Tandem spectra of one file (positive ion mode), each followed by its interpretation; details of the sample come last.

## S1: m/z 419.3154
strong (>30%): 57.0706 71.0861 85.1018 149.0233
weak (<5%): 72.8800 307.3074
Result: The ion is C26H43O4+. Class: Benzene and substituted derivatives. Elutes at 494 s.
Annotated peaks: 57.0706 C4H9+; 71.0861 C5H11+; 85.1018 C6H13+; 149.0233 C8H5O3+

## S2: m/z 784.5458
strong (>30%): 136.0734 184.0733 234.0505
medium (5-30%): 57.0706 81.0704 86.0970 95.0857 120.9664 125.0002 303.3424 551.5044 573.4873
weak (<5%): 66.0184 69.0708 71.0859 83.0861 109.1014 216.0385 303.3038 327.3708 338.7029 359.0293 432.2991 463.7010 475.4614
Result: The ion is C41H80NNaO9P+. Another ion of the same compound would help confirm this. Elutes at 462 s.
Annotated peaks: 57.0706 C4H9+; 69.0708 C5H9+; 81.0704 C6H9+; 83.0861 C6H11+; 86.0970 C5H12N+; 95.0857 C7H11+; 136.0734 C6H11NNaO+; 234.0505 C6H14NNaO5P+; 551.5044 C35H67O4+

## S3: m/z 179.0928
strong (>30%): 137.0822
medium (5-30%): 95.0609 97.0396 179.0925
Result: The ion is C8H11N4O+. Elutes at 478 s.
Annotated peaks: 95.0609 C5H7N2+; 97.0396 C4H5N2O+; 137.0822 C6H9N4+; 179.0925 precursor
Possible structures for C8H10N4O [M+H]+ (probability): 5-methyl-3-[(5-methylpyrazol-1-yl)methyl]-1,2,4-oxadiazole, Cc1nc(Cn2nccc2C)no1: 5%; 5-methyl-3-[(4-methylpyrazol-1-yl)methyl]-1,2,4-oxadiazole, Cc1cnn(Cc2noc(C)n2)c1: 5%; none of these: 90%

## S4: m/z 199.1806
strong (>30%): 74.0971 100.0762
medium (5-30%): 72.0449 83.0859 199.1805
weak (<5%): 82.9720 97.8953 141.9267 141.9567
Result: C11H23N2O+; most likely C11H22N2O as [M+H]+. No structure assigned. Elutes at 492 s.
Annotated peaks: 72.0449 C3H6NO+; 74.0971 C4H12N+; 83.0859 C6H11+; 100.0762 C5H10NO+; 199.1805 precursor
Possible structures for C11H22N2O [M+H]+ (probability): 3-cyclohexyl-1,1-diethylurea, CCN(CC)C(=O)NC1CCCCC1: 20%; none of these: 80%

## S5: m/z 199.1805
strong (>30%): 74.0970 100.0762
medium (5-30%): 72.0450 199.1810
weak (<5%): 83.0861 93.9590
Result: C11H23N2O+; most likely C11H22N2O as [M+H]+. No structure assigned. Class: Organic carbonic acids and derivatives. Elutes at 497 s.
Annotated peaks: 72.0450 C3H6NO+; 74.0970 C4H12N+; 83.0861 C6H11+; 100.0762 C5H10NO+; 199.1810 precursor
Possible structures for C11H22N2O [M+H]+ (probability): 3-cyclohexyl-1,1-diethylurea, CCN(CC)C(=O)NC1CCCCC1: 20%; none of these: 80%

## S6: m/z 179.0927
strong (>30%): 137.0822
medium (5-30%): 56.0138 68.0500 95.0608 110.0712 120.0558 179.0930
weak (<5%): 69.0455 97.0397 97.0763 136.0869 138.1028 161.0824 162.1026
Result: The ion is C8H11N4O+. Elutes at 483 s.
Annotated peaks: 56.0138 C2H2NO+; 68.0500 C4H6N+; 95.0608 C5H7N2+; 97.0397 C4H5N2O+; 110.0712 C5H8N3+; 120.0558 C6H6N3+; 136.0869 C7H10N3+; 137.0822 C6H9N4+; 179.0930 precursor

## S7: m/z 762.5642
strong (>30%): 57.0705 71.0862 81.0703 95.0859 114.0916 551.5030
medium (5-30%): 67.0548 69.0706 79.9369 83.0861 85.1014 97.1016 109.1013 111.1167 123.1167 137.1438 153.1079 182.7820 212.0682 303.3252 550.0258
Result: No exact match. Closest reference: *OCC(COP(=O)(O)OCCN(C)C)O* with * = 2 chains, 32:0 in total ([M+H]+ 720.5538), shifted by +42.0106 (+C2H2O). 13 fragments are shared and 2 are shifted. Ion C41H81NO9P+, neutral C41H80NO9P. The link is tentative. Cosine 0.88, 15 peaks. Elutes at 482 s.
Annotated peaks: 57.0705 C4H9+; 67.0548 C5H7+; 69.0706 C5H9+; 71.0862 C5H11+; 81.0703 C6H9+; 83.0861 C6H11+; 85.1014 C6H13+; 95.0859 C7H11+; 97.1016 C7H13+; 109.1013 C8H13+; 111.1167 C8H15+; 114.0916 C6H12NO+; 123.1167 C9H15+; 212.0682 C6H15NO5P+; 551.5030 C35H67O4+

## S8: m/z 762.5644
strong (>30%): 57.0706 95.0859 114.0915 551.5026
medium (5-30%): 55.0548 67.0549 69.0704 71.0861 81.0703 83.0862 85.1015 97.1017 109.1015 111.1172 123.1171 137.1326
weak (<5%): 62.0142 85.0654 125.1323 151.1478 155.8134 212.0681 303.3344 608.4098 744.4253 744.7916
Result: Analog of *OCC(COP(=O)(O)OCCN(C)C)O* with * = 2 chains, 32:0 in total; mass difference +42.0106, +C2H2O. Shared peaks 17, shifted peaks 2. Likely C41H80NO9P, observed as [M+H]+. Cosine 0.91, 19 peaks. Elutes at 477 s.
Annotated peaks: 55.0548 C4H7+; 57.0706 C4H9+; 67.0549 C5H7+; 69.0704 C5H9+; 71.0861 C5H11+; 81.0703 C6H9+; 83.0862 C6H11+; 85.1015 C6H13+; 95.0859 C7H11+; 97.1017 C7H13+; 109.1015 C8H13+; 111.1172 C8H15+; 114.0915 C6H12NO+; 123.1171 C9H15+; 125.1323 C9H17+; 137.1326 C10H17+; 151.1478 C11H19+; 212.0681 C6H15NO5P+; 551.5026 C35H67O4+

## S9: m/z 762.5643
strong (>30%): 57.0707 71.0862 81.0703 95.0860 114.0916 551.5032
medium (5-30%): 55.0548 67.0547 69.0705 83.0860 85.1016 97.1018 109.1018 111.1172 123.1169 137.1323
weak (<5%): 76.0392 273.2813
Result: C41H81NO9P+; most likely C41H80NO9P as [M+H]+. No structure assigned. Class: Glycerophospholipids. Elutes at 461 s.
Annotated peaks: 55.0548 C4H7+; 57.0707 C4H9+; 67.0547 C5H7+; 69.0705 C5H9+; 71.0862 C5H11+; 76.0392 C2H6NO2+; 81.0703 C6H9+; 83.0860 C6H11+; 85.1016 C6H13+; 95.0860 C7H11+; 97.1018 C7H13+; 109.1018 C8H13+; 111.1172 C8H15+; 114.0916 C6H12NO+; 123.1169 C9H15+; 137.1323 C10H17+; 551.5032 C35H67O4+
Possible structures for C41H80NO9P [M+H]+ (probability): CCCCCCCCCCCCCCCC(=O)OCC(COP(=O)(O)OCCNC(=O)CCC)OC(=O)CCCCCCCCCCCCCCC: 44%; CCCCCCCCCCCCCCCCC(=O)OCC(COP(=O)(O)OCCNC(C)=O)OC(=O)CCCCCCCCCCCCCCCC: 3%; none of these: 53%

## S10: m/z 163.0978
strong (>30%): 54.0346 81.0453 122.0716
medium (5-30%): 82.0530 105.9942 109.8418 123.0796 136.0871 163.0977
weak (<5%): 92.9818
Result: The ion is C8H11N4+. Elutes at 437 s.
Annotated peaks: 54.0346 C3H4N+; 81.0453 C4H5N2+; 122.0716 C6H8N3+; 136.0871 C7H10N3+; 163.0977 precursor

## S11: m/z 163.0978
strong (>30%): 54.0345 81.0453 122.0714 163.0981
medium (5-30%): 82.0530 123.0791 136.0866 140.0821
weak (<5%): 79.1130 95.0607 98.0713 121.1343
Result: The ion is C8H11N4+. Elutes at 481 s.
Annotated peaks: 54.0345 C3H4N+; 81.0453 C4H5N2+; 95.0607 C5H7N2+; 98.0713 C4H8N3+; 122.0714 C6H8N3+; 123.0791 C6H9N3+•; 136.0866 C7H10N3+; 163.0981 precursor

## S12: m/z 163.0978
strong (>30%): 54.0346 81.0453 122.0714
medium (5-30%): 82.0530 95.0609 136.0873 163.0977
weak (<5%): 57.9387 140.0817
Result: The ion is C8H11N4+. Elutes at 465 s.
Annotated peaks: 54.0346 C3H4N+; 81.0453 C4H5N2+; 95.0609 C5H7N2+; 122.0714 C6H8N3+; 136.0873 C7H10N3+; 163.0977 precursor

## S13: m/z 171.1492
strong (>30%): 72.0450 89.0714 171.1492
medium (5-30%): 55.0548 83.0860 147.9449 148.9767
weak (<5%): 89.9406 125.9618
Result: C9H19N2O+; most likely C9H18N2O as [M+H]+. No structure assigned. Elutes at 500 s.
Annotated peaks: 55.0548 C4H7+; 72.0450 C3H6NO+; 83.0860 C6H11+; 89.0714 C3H9N2O+; 171.1492 precursor
Possible structures for C9H18N2O [M+H]+ (probability): 3-Cyclohexyl-1,1-dimethylurea, CN(C)C(=O)NC1CCCCC1: 28%; none of these: 72%

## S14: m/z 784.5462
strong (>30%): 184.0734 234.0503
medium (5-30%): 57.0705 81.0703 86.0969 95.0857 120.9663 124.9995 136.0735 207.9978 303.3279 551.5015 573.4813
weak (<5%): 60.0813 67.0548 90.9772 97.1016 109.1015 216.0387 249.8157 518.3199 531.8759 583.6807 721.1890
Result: The ion is C41H80NNaO9P+. Class: Glycerophospholipids. Another ion of the same compound would help confirm this. Elutes at 489 s.
Annotated peaks: 57.0705 C4H9+; 67.0548 C5H7+; 81.0703 C6H9+; 86.0969 C5H12N+; 95.0857 C7H11+; 136.0735 C6H11NNaO+; 207.9978 C3H8NNaO6P+; 234.0503 C6H14NNaO5P+; 551.5015 C33H68NaO4+

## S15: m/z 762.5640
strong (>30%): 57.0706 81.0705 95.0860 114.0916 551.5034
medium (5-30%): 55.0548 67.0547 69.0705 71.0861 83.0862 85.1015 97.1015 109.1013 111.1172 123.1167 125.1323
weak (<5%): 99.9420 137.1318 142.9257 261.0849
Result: C41H81NO9P+; most likely C41H80NO9P as [M+H]+. No structure assigned. Elutes at 487 s.
Annotated peaks: 55.0548 C4H7+; 57.0706 C4H9+; 67.0547 C5H7+; 69.0705 C5H9+; 71.0861 C5H11+; 81.0705 C6H9+; 83.0862 C6H11+; 85.1015 C6H13+; 95.0860 C7H11+; 97.1015 C7H13+; 109.1013 C8H13+; 111.1172 C8H15+; 114.0916 C6H12NO+; 123.1167 C9H15+; 125.1323 C9H17+; 137.1318 C10H17+; 551.5034 C35H67O4+
Possible structures for C41H80NO9P [M+H]+ (probability): CCCCCCCCCCCCCCCC(=O)OCC(COP(=O)(O)OCCNC(=O)CCC)OC(=O)CCCCCCCCCCCCCCC: 44%; CCCCCCCCCCCCCCCCC(=O)OCC(COP(=O)(O)OCCNC(C)=O)OC(=O)CCCCCCCCCCCCCCCC: 3%; none of these: 53%

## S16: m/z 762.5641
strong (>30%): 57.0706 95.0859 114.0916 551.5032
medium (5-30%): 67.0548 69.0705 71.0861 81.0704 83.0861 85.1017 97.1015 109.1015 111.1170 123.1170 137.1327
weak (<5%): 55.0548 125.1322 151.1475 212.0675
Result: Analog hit: *OCC(COP(=O)(O)OCCN(C)C)O* with * = 2 chains, 32:0 in total | [M+H]+ | delta +42.0106 | +C2H2O. 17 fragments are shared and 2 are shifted. Ion C41H81NO9P+, neutral C41H80NO9P. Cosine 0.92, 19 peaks. Elutes at 472 s.
Annotated peaks: 55.0548 C4H7+; 57.0706 C4H9+; 67.0548 C5H7+; 69.0705 C5H9+; 71.0861 C5H11+; 81.0704 C6H9+; 83.0861 C6H11+; 85.1017 C6H13+; 95.0859 C7H11+; 97.1015 C7H13+; 109.1015 C8H13+; 111.1170 C8H15+; 114.0916 C6H12NO+; 123.1170 C9H15+; 125.1322 C9H17+; 137.1327 C10H17+; 151.1475 C11H19+; 551.5032 C35H67O4+

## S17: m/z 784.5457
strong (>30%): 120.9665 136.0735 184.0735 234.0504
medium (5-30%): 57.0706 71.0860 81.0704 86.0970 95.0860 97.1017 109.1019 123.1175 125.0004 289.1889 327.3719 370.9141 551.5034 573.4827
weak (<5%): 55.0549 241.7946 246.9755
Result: The ion is C41H80NNaO9P+. Another ion of the same compound would help confirm this. Elutes at 473 s.
Annotated peaks: 55.0549 C4H7+; 57.0706 C4H9+; 71.0860 C5H11+; 81.0704 C6H9+; 86.0970 C5H12N+; 95.0860 C7H11+; 97.1017 C7H13+; 109.1019 C8H13+; 123.1175 C9H15+; 136.0735 C6H11NNaO+; 234.0504 C6H14NNaO5P+

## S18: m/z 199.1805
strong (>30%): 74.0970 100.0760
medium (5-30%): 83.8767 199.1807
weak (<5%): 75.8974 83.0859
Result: C11H23N2O+; most likely C11H22N2O as [M+H]+. No structure assigned. Class: Organic carbonic acids and derivatives. Elutes at 444 s.
Annotated peaks: 74.0970 C4H12N+; 83.0859 C6H11+; 100.0760 C5H10NO+; 199.1807 precursor
Possible structures for C11H22N2O [M+H]+ (probability): 3-cyclohexyl-1,1-diethylurea, CCN(CC)C(=O)NC1CCCCC1: 20%; none of these: 80%

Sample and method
Organisms in the study include: Botrytis cinerea, Bacillus subtilis
Instrument: Q Exactive HF
Preparation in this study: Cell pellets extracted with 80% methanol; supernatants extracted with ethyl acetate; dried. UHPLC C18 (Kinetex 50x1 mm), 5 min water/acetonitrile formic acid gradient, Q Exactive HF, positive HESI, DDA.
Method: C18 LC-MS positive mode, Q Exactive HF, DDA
Study: Botrytis-Bacillus - Interaction
